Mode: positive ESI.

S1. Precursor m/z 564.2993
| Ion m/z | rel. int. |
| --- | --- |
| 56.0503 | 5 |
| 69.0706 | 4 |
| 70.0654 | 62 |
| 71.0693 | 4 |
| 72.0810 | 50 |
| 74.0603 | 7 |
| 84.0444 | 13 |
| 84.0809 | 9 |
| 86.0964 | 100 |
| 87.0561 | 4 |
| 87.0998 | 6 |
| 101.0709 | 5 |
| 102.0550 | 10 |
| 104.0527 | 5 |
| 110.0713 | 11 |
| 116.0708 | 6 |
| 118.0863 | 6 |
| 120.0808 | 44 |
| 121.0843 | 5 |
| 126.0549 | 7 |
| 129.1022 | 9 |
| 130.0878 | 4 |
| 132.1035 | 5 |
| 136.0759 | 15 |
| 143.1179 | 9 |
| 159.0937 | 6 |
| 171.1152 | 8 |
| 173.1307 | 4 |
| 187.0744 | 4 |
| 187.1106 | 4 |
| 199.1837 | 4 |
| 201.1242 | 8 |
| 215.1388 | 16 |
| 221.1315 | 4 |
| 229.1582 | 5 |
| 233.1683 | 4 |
The ion is C27H42N5O8+. (p = 0.97). It comes off at 2.6 min.
Peaks: m/z 56.0503 C3H6N+ | m/z 70.0654 C4H8N+ | m/z 72.0810 C4H10N+ | m/z 74.0603 C3H8NO+ | m/z 84.0444 C4H6NO+ | m/z 84.0809 C5H10N+ | m/z 86.0964 C5H12N+ | m/z 87.0561 C3H7N2O+ | m/z 101.0709 C4H9N2O+ | m/z 102.0550 C4H8NO2+ | m/z 110.0713 C5H8N3+ | m/z 116.0708 C5H10NO2+ | m/z 118.0863 C5H12NO2+ | m/z 120.0808 C8H10N+ | m/z 126.0549 C6H8NO2+ | m/z 129.1022 C6H13N2O+ | m/z 136.0759 C8H10NO+ | m/z 143.1179 C7H15N2O+ | m/z 201.1242 C9H17N2O3+ | m/z 215.1388 C10H19N2O3+ | m/z 229.1582 C16H21O+

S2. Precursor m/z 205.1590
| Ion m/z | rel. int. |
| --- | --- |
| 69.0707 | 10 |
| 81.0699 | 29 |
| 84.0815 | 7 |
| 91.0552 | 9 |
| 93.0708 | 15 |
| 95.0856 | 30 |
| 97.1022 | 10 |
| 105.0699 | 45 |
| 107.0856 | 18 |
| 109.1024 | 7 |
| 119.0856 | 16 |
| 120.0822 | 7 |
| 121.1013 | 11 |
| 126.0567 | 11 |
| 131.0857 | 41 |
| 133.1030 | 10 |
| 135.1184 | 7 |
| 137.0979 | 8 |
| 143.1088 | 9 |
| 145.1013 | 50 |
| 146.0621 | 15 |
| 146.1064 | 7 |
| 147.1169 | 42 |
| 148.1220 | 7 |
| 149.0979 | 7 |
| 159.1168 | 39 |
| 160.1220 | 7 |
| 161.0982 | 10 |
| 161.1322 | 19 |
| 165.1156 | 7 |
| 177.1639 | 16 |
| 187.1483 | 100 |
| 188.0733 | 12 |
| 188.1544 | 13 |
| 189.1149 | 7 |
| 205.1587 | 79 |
The ion is C14H21O+. (p = 1.00). It comes off at 2.8 min.
Peaks: m/z 69.0707 C5H9+ | m/z 81.0699 C6H9+ | m/z 91.0552 C7H7+ | m/z 93.0708 C7H9+ | m/z 95.0856 C7H11+ | m/z 97.1022 C7H13+ | m/z 105.0699 C8H9+ | m/z 107.0856 C8H11+ loss of C6H10O | m/z 119.0856 C9H11+ loss of C5H10O | m/z 121.1013 C9H13+ loss of C5H8O | m/z 131.0857 C10H11+ loss of C4H10O | m/z 145.1013 C11H13+ loss of C3H8O | m/z 147.1169 C11H15+ loss of C3H6O | m/z 159.1168 C12H15+ loss of C2H6O | m/z 161.1322 C12H17+ loss of C2H4O | m/z 177.1639 C13H21+ loss of CO | m/z 187.1483 C14H19+ loss of H2O | m/z 205.1587 C14H21O+ (precursor)

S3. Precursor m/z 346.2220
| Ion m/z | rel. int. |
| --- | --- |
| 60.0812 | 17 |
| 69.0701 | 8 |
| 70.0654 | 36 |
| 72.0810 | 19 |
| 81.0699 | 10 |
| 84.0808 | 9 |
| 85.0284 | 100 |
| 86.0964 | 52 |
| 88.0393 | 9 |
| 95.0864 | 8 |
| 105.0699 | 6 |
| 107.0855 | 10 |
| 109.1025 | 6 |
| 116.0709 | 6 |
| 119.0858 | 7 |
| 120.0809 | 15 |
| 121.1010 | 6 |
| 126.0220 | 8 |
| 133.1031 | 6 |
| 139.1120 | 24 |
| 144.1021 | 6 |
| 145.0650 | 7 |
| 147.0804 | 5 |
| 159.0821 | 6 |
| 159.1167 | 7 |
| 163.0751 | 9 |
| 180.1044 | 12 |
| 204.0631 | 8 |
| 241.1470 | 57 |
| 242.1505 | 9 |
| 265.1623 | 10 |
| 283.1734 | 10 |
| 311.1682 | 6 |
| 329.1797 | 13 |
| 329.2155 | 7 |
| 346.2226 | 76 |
acylcarnitine; CAR 10:1;O2; C17H31NO6; [M+H]+. The places of the oxygens and of any double bond are not determined. It comes off at 2.7 min.
Peaks: m/z 60.0812 C3H10N+ | m/z 69.0701 C5H9+ | m/z 70.0654 C4H8N+ | m/z 72.0810 C4H10N+ | m/z 81.0699 C6H9+ | m/z 84.0808 C5H10N+ | m/z 85.0284 C4H5O2+ | m/z 86.0964 C5H12N+ | m/z 88.0393 C3H6NO2+ | m/z 95.0864 C7H11+ | m/z 105.0699 C8H9+ | m/z 107.0855 C8H11+ | m/z 116.0709 C5H10NO2+ | m/z 119.0858 C9H11+ | m/z 120.0809 C8H10N+ | m/z 121.1010 C9H13+ | m/z 139.1120 C9H15O+ | m/z 144.1021 C7H14NO2+ | m/z 145.0650 C10H9O+ | m/z 147.0804 C10H11O+ | m/z 159.1167 C12H15+ | m/z 163.0751 C10H11O2+ | m/z 241.1470 C16H19NO+• | m/z 346.2226 C17H32NO6+ (precursor)

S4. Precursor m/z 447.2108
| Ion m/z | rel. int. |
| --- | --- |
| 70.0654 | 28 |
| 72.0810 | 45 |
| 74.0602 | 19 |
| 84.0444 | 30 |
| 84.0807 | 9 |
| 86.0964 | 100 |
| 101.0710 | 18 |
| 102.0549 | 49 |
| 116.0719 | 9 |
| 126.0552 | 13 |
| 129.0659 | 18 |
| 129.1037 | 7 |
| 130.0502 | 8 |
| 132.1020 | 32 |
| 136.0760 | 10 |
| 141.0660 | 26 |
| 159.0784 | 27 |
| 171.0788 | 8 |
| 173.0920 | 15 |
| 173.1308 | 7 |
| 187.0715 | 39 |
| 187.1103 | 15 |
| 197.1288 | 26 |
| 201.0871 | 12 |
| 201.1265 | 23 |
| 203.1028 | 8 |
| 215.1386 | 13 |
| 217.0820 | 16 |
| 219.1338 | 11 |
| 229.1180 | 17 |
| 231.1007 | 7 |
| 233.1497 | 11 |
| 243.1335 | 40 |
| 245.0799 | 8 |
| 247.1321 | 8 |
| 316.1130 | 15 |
Likely formula C18H30N4O9 ([M+H]+, ion C18H31N4O9+). (p = 0.92). It comes off at 1.4 min.
Peaks: m/z 70.0654 C4H8N+ | m/z 72.0810 C4H10N+ | m/z 74.0602 C3H8NO+ | m/z 84.0444 C4H6NO+ | m/z 84.0807 C5H10N+ | m/z 86.0964 C5H12N+ | m/z 101.0710 C4H9N2O+ | m/z 102.0549 C4H8NO2+ | m/z 126.0552 C6H8NO2+ | m/z 129.0659 C5H9N2O2+ | m/z 130.0502 C5H8NO3+ | m/z 132.1020 C6H14NO2+ | m/z 136.0760 C8H10NO+ | m/z 141.0660 C6H9N2O2+ | m/z 159.0784 C9H9N3+• | m/z 173.0920 C7H13N2O3+ | m/z 187.0715 C7H11N2O4+ | m/z 187.1103 C11H13N3+• | m/z 197.1288 C10H17N2O2+ | m/z 201.0871 C8H13N2O4+ | m/z 201.1265 C14H17O+ | m/z 203.1028 C8H15N2O4+ | m/z 215.1386 C10H19N2O3+ | m/z 217.0820 C8H13N2O5+ | m/z 219.1338 C9H19N2O4+ | m/z 229.1180 C10H17N2O4+ | m/z 231.1007 C14H15O3+ | m/z 233.1497 C10H21N2O4+ | m/z 243.1335 C11H19N2O4+ | m/z 245.0799 C14H13O4+ | m/z 247.1321 C15H19O3+ | m/z 316.1130 C12H18N3O7+

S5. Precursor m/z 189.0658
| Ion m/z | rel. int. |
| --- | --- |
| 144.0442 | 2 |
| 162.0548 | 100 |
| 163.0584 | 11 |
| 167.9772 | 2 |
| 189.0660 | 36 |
Likely formula C10H8N2O2 ([M+H]+, ion C10H9N2O2+). (p = 0.98). It comes off at 2.9 min.
Ranked candidates for C10H8N2O2 [M+H]+: 0.09 4-oxo-1H-quinoline-2-carboxamide, NC(=O)c1cc(=O)c2ccccc2[nH]1 | 0.07 8-hydroxyquinoline-2-carboxamide, NC(=O)c1ccc2cccc(O)c2n1 | 0.84 none of these
Peaks: m/z 162.0548 C9H8NO2+ loss of HCN | m/z 189.0660 C10H9N2O2+ (precursor)

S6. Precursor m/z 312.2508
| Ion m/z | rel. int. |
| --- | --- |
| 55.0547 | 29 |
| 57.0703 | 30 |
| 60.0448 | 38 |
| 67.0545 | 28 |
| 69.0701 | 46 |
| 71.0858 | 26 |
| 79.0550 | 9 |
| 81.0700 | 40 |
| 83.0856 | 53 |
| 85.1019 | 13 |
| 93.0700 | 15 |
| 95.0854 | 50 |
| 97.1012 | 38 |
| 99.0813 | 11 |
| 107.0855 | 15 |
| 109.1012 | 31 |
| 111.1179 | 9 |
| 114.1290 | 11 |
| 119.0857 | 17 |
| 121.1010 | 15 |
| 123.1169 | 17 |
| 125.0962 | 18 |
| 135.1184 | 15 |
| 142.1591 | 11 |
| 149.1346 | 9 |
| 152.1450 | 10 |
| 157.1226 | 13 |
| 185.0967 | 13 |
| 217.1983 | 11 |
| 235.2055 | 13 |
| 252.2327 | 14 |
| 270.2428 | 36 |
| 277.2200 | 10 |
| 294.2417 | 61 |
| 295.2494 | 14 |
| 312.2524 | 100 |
The ion is C18H34NO3+. (p = 0.97). It comes off at 5.3 min.
Peaks: m/z 55.0547 C4H7+ | m/z 57.0703 C4H9+ | m/z 60.0448 C2H6NO+ | m/z 67.0545 C5H7+ | m/z 69.0701 C5H9+ | m/z 71.0858 C5H11+ | m/z 79.0550 C6H7+ | m/z 81.0700 C6H9+ | m/z 83.0856 C6H11+ | m/z 85.1019 C6H13+ | m/z 93.0700 C7H9+ | m/z 95.0854 C7H11+ | m/z 97.1012 C7H13+ | m/z 99.0813 C6H11O+ | m/z 107.0855 C8H11+ | m/z 109.1012 C8H13+ | m/z 119.0857 C9H11+ | m/z 121.1010 C9H13+ | m/z 123.1169 C9H15+ | m/z 125.0962 C8H13O+ | m/z 142.1591 C9H20N+ | m/z 157.1226 C9H17O2+ | m/z 235.2055 C16H27O+ loss of C2H7NO2 | m/z 252.2327 C16H30NO+ loss of C2H4O2 | m/z 270.2428 C16H32NO2+ loss of C2H2O | m/z 294.2417 C18H32NO2+ loss of H2O | m/z 312.2524 C18H34NO3+ (precursor)

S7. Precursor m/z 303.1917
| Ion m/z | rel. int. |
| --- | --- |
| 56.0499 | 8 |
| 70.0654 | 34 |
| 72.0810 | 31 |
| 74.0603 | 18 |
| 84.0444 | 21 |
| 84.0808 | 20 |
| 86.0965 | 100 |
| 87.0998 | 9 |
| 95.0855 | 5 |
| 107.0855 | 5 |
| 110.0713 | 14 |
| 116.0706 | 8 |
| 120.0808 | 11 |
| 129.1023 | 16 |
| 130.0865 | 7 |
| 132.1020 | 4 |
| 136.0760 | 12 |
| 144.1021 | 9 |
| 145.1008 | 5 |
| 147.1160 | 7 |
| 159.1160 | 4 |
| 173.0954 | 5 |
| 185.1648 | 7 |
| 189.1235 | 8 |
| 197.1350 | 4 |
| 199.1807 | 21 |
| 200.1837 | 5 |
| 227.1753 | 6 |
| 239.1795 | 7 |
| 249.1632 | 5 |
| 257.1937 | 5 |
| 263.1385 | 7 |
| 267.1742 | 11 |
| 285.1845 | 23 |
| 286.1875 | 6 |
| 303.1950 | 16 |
Level 4: C14H26N2O5 | [M+H]+. It comes off at 1.6 min.
Peaks: m/z 56.0499 C3H6N+ | m/z 70.0654 C4H8N+ | m/z 72.0810 C4H10N+ | m/z 74.0603 C3H8NO+ | m/z 84.0444 C4H6NO+ | m/z 84.0808 C5H10N+ | m/z 86.0965 C5H12N+ | m/z 95.0855 C7H11+ | m/z 107.0855 C8H11+ | m/z 116.0706 C5H10NO2+ | m/z 120.0808 C8H10N+ | m/z 129.1023 C6H13N2O+ | m/z 130.0865 C6H12NO2+ | m/z 132.1020 C6H14NO2+ | m/z 136.0760 C8H10NO+ | m/z 144.1021 C7H14NO2+ | m/z 145.1008 C11H13+ | m/z 147.1160 C11H15+ | m/z 159.1160 C12H15+ | m/z 173.0954 C12H13O+ | m/z 185.1648 C10H21N2O+ | m/z 189.1235 C8H17N2O3+ | m/z 199.1807 C11H23N2O+ | m/z 227.1753 C12H23N2O2+ loss of C2H4O3 | m/z 303.1950 C14H27N2O5+ (precursor)

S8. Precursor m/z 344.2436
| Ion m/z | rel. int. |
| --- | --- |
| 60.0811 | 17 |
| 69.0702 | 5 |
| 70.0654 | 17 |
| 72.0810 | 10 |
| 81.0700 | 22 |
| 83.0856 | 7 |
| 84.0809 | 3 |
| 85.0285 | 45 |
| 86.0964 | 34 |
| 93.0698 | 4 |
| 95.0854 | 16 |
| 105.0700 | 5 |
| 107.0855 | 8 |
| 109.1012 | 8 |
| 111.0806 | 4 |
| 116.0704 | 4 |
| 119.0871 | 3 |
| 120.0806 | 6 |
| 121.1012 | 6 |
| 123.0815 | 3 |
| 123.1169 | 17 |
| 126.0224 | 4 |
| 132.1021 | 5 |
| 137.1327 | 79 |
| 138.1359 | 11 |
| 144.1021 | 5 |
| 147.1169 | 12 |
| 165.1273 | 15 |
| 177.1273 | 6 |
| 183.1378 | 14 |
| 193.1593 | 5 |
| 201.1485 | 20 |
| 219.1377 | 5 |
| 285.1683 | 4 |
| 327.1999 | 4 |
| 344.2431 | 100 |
Fragments are those of a acylcarnitine. Mass fits CAR 11:1;O, C18H33NO5, as [M+H]+. Only the carbons, unsaturation and extra oxygens of the chain are known. It comes off at 2.9 min.
Peaks: m/z 60.0811 C3H10N+ | m/z 69.0702 C5H9+ | m/z 70.0654 C4H8N+ | m/z 72.0810 C4H10N+ | m/z 81.0700 C6H9+ | m/z 83.0856 C6H11+ | m/z 84.0809 C5H10N+ | m/z 85.0285 C4H5O2+ | m/z 86.0964 C5H12N+ | m/z 93.0698 C7H9+ | m/z 95.0854 C7H11+ | m/z 105.0700 C8H9+ | m/z 107.0855 C8H11+ | m/z 109.1012 C8H13+ | m/z 111.0806 C7H11O+ | m/z 116.0704 C5H10NO2+ | m/z 120.0806 C8H10N+ | m/z 121.1012 C9H13+ | m/z 123.1169 C9H15+ | m/z 132.1021 C6H14NO2+ | m/z 137.1327 C10H17+ | m/z 144.1021 C7H14NO2+ | m/z 147.1169 C11H15+ | m/z 165.1273 C11H17O+ | m/z 177.1273 C12H17O+ | m/z 183.1378 C11H19O2+ | m/z 193.1593 C13H21O+ | m/z 201.1485 C11H21O3+ | m/z 285.1683 C15H25O5+ loss of C3H9N | m/z 344.2431 C18H34NO5+ (precursor)

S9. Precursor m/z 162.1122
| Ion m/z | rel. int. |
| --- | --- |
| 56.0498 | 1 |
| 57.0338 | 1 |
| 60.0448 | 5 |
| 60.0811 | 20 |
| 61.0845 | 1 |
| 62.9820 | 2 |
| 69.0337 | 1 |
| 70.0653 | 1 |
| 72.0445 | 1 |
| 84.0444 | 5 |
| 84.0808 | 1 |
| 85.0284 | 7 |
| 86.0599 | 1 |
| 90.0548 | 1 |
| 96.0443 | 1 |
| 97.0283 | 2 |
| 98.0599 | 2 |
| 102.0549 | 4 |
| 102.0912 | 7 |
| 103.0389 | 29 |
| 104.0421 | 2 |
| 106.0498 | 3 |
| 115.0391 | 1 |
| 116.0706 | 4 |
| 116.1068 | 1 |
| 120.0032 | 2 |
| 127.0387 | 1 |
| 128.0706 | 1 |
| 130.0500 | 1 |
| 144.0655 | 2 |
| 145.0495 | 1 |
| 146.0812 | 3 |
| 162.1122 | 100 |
The ion is C7H16NO3+. (p = 1.00). It comes off at 0.3 min.
Peaks: m/z 60.0448 C2H6NO+ | m/z 60.0811 C3H10N+ | m/z 72.0445 C3H6NO+ loss of C4H10O2 | m/z 84.0444 C4H6NO+ loss of C3H10O2 | m/z 85.0284 C4H5O2+ loss of C3H11NO | m/z 98.0599 C5H8NO+ loss of C2H8O2 | m/z 102.0549 C4H8NO2+ loss of C3H8O | m/z 102.0912 C5H12NO+ loss of C2H4O2 | m/z 103.0389 C4H7O3+ loss of C3H9N | m/z 106.0498 C3H8NO3+ loss of C4H8 | m/z 116.0706 C5H10NO2+ loss of C2H6O | m/z 146.0812 C6H12NO3+ loss of CH4 | m/z 162.1122 C7H16NO3+ (precursor)

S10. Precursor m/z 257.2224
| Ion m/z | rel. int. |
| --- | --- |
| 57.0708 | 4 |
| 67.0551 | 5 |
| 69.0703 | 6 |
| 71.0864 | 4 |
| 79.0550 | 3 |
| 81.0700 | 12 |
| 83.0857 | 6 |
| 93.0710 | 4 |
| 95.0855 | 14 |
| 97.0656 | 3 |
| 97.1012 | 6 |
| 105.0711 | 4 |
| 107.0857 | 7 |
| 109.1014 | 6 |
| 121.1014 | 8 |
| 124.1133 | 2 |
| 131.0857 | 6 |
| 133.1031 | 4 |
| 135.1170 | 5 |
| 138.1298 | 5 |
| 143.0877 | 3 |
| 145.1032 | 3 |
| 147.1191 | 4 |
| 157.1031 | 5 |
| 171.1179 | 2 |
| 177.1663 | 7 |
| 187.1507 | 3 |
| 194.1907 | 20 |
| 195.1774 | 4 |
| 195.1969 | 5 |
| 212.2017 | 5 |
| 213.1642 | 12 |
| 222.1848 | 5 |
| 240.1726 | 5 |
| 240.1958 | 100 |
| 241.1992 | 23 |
Likely formula C14H28N2O2 ([M+H]+, ion C14H29N2O2+). (p = 0.76). It comes off at 3.6 min.
Ranked candidates: 0.44 tetradecanediamide, NC(=O)CCCCCCCCCCCCC(N)=O as [M+H]+ | 0.07 13-cyanotridecanoic acid, N#CCCCCCCCCCCCCC(=O)O as [M+NH4]+ | 0.49 none of these
Peaks: m/z 67.0551 C5H7+ | m/z 69.0703 C5H9+ | m/z 81.0700 C6H9+ | m/z 83.0857 C6H11+ | m/z 95.0855 C7H11+ | m/z 97.1012 C7H13+ | m/z 107.0857 C8H11+ | m/z 109.1014 C8H13+ | m/z 121.1014 C9H13+ | m/z 131.0857 C10H11+ | m/z 135.1170 C10H15+ | m/z 194.1907 C13H24N+ loss of CH5NO2 | m/z 212.2017 C13H26NO+ loss of CH3NO | m/z 222.1848 C14H24NO+ loss of H2O + NH3 | m/z 240.1958 C14H26NO2+ loss of NH3

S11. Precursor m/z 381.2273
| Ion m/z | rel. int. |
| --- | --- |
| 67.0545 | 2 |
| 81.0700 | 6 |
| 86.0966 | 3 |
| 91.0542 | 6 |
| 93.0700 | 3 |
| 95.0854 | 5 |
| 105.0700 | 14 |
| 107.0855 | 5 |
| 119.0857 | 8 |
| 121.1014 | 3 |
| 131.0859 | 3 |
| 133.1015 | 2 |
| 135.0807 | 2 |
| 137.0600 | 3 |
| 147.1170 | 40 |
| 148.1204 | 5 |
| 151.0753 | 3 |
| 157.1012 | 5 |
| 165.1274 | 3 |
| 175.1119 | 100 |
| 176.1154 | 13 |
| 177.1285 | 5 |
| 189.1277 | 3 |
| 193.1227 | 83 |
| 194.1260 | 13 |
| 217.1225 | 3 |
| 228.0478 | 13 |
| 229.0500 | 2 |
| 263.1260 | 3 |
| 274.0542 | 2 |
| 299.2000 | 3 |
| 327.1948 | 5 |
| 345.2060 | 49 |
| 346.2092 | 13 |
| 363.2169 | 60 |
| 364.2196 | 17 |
Likely formula C21H32O6 ([M+H]+, ion C21H33O6+). (p = 0.75). It comes off at 3.1 min.
Peaks: m/z 81.0700 C6H9+ | m/z 91.0542 C7H7+ | m/z 95.0854 C7H11+ | m/z 105.0700 C8H9+ | m/z 107.0855 C8H11+ | m/z 119.0857 C9H11+ | m/z 147.1170 C11H15+ | m/z 157.1012 C12H13+ | m/z 175.1119 C12H15O+ | m/z 177.1285 C12H17O+ | m/z 193.1227 C12H17O2+ | m/z 327.1948 C21H27O3+ loss of 3 H2O | m/z 345.2060 C21H29O4+ loss of 2 H2O | m/z 363.2169 C21H31O5+ loss of H2O

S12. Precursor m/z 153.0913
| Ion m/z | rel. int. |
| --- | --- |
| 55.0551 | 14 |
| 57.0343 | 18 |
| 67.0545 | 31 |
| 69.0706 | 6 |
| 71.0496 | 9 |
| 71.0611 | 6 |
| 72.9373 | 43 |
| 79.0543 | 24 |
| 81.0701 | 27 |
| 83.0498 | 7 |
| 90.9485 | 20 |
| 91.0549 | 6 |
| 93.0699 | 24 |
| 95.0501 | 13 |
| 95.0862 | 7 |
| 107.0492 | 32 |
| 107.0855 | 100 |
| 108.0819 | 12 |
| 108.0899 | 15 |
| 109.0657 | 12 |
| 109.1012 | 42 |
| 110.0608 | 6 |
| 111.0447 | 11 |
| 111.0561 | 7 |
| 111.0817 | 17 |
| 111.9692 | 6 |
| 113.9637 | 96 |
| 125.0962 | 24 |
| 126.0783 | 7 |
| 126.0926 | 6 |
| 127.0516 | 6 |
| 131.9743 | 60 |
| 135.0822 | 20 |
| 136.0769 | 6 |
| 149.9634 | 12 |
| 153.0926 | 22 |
The ion is C9H13O2+. (p = 1.00). It comes off at 2.7 min.
Peaks: m/z 55.0551 C4H7+ loss of C5H6O2 | m/z 57.0343 C3H5O+ loss of C6H8O | m/z 67.0545 C5H7+ loss of C4H6O2 | m/z 69.0706 C5H9+ loss of C4H4O2 | m/z 71.0496 C4H7O+ loss of C5H6O | m/z 79.0543 C6H7+ loss of C3H6O2 | m/z 81.0701 C6H9+ loss of C3H4O2 | m/z 83.0498 C5H7O+ loss of C4H6O | m/z 91.0549 C7H7+ loss of C2H6O2 | m/z 93.0699 C7H9+ loss of C2H4O2 | m/z 95.0501 C6H7O+ loss of C3H6O | m/z 95.0862 C7H11+ loss of C2H2O2 | m/z 107.0492 C7H7O+ loss of C2H6O | m/z 107.0855 C8H11+ loss of CH2O2 | m/z 109.0657 C7H9O+ loss of C2H4O | m/z 109.1012 C8H13+ loss of CO2 | m/z 111.0447 C6H7O2+ loss of C3H6 | m/z 125.0962 C8H13O+ loss of CO | m/z 153.0926 C9H13O2+ (precursor)

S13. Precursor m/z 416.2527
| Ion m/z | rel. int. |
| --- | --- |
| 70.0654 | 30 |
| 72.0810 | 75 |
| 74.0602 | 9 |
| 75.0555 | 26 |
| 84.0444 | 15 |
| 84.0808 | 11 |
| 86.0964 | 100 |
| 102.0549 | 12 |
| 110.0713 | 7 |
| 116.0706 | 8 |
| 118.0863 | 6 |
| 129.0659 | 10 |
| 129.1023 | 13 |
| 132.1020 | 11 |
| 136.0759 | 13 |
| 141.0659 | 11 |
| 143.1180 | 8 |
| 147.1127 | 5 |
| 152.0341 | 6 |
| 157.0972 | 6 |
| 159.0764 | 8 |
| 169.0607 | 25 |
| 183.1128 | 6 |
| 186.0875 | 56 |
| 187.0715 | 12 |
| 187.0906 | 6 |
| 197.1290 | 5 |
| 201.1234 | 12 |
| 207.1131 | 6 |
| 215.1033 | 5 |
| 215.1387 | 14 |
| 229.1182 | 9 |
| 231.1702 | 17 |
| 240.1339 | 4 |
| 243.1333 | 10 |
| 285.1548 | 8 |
Likely formula C18H33N5O6 ([M+H]+, ion C18H34N5O6+). (p = 0.98). It comes off at 1.8 min.
Peaks: m/z 70.0654 C4H8N+ | m/z 72.0810 C4H10N+ | m/z 74.0602 C3H8NO+ | m/z 75.0555 C2H7N2O+ | m/z 84.0444 C4H6NO+ | m/z 84.0808 C5H10N+ | m/z 86.0964 C5H12N+ | m/z 102.0549 C4H8NO2+ | m/z 110.0713 C5H8N3+ | m/z 116.0706 C5H10NO2+ | m/z 118.0863 C5H12NO2+ | m/z 129.0659 C5H9N2O2+ | m/z 129.1023 C6H13N2O+ | m/z 132.1020 C6H14NO2+ | m/z 136.0759 C8H10NO+ | m/z 141.0659 C6H9N2O2+ | m/z 143.1180 C7H15N2O+ | m/z 147.1127 C6H15N2O2+ | m/z 152.0341 C7H6NO3+ | m/z 157.0972 C7H13N2O2+ | m/z 159.0764 C6H11N2O3+ | m/z 169.0607 C7H9N2O3+ | m/z 183.1128 C9H15N2O2+ | m/z 186.0875 C7H12N3O3+ | m/z 187.0715 C7H11N2O4+ | m/z 197.1290 C10H17N2O2+ | m/z 201.1234 C9H17N2O3+ | m/z 207.1131 C11H15N2O2+ | m/z 215.1033 C9H15N2O4+ | m/z 215.1387 C10H19N2O3+ | m/z 229.1182 C10H17N2O4+ | m/z 231.1702 C11H23N2O3+ | m/z 240.1339 C11H18N3O3+ | m/z 243.1333 C11H19N2O4+ | m/z 285.1548 C12H21N4O4+

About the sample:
Source: Mus musculus
MS platform: Q-Exactive
Preparation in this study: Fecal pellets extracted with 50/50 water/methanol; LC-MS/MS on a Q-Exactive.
Treatment: room air control
Material: feces
Dose: 8 weeks
Time: collection 14
Setting: On counter
Latitude and longitude as deposited: 32.84 N, 117.26 W
Cage: 4
Genotype: LDLR knockout
Extract: 50/50 water/methanol
Medium: high-fat diet
Title: Mouse Fecal Metabolites
Tags: Mouse, Fecal, Feces
Repository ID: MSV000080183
